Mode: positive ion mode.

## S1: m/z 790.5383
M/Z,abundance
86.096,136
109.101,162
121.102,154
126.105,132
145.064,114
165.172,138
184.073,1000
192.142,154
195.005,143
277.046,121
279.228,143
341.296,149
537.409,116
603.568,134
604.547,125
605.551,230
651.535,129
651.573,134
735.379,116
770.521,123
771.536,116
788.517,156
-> Best ion formula, uncertain: C45H77NO8P+. Class: Glycerophospholipids. Estimated probability 0.81. Retention 490 s.
Peaks: 86.096 C5H12N+; 109.101 C8H13+; 121.102 C9H13+; 145.064 C10H9O+; 195.005 C5H8O6P+; 277.046 C10H14O7P+; 537.409 C32H58O4P+; 605.551 C39H73O4+; 651.535 C43H71O4+; 651.573 C44H75O3+

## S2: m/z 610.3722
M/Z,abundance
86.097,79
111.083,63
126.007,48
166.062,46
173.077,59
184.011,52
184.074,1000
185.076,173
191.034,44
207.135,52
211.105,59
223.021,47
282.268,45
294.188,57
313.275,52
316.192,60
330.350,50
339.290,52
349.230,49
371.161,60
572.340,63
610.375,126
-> Ion formula C29H57NO10P+; adduct and structure open. Class: Glycerophospholipids. Estimated probability 0.95. Retention 422 s.
Peaks: 86.097 C5H12N+; 166.062 C5H13NO3P+; 191.034 C10H7O4+; 223.021 C3H12O9P+; 313.275 C19H37O3+; 316.192 C19H26NO3+; 339.290 C21H39O3+; 610.375 precursor

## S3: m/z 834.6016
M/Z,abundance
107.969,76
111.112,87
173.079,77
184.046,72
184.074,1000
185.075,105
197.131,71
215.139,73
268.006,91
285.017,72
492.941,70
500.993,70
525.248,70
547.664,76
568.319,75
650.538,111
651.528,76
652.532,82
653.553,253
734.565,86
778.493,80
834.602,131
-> Level 3: PC 40:6 | C48H84NO8P | [M+H]+. Retention 594 s.
Peaks: 197.131 C15H17+; 652.532 C42H70NO4+; 834.602 precursor

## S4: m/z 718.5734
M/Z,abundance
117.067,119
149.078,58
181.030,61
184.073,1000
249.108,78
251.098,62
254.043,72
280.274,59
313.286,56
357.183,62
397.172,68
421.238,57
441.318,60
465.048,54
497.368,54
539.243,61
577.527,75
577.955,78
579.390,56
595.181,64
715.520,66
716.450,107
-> ether phosphatidylcholine; PC O-32:1; C40H80NO7P; [M+H]+. Retention 524 s.
Peaks: 254.043 C7H13NO7P+

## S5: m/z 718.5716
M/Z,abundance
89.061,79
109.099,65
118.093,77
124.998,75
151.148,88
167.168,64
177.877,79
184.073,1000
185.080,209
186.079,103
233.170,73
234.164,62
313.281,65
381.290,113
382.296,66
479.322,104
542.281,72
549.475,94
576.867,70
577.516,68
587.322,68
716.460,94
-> Lipid: PC O-32:1 (C40H80NO7P, [M+H]+). Only the total of carbons and double bonds is known. Retention 554 s.
Peaks: 151.148 C11H19+; 185.080 C9H13O4+; 382.296 C22H40NO4+; 577.516 C37H69O4+

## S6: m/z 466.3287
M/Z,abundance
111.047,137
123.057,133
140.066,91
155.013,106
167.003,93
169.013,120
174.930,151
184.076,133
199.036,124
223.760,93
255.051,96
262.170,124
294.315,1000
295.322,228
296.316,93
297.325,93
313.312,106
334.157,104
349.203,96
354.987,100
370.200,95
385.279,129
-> Ion formula C23H49NO6P+; adduct and structure open. Class: Glycerophospholipids. Estimated probability 0.94. Retention 457 s.
Peaks: 199.036 C5H12O6P+; 294.315 C20H40N+; 313.312 C20H41O2+

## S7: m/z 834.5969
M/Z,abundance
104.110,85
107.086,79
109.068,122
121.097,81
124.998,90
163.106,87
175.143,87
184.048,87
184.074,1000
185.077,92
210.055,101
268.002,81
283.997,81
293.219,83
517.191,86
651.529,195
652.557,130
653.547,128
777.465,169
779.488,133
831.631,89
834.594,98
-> PC 40:6, C48H84NO8P, [M+H]+; phosphatidylcholine by its class-specific fragments. Retention 553 s.
Peaks: 107.086 C8H11+; 210.055 C13H8NO2+; 283.997 C10H7NO7P+; 834.594 precursor

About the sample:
Source: Mus musculus
Mass spectrometer: maXis
Genotype: specific pathogen free
Sex: female
Health: healthy
Extract: ethanol-water (9:1)
Method: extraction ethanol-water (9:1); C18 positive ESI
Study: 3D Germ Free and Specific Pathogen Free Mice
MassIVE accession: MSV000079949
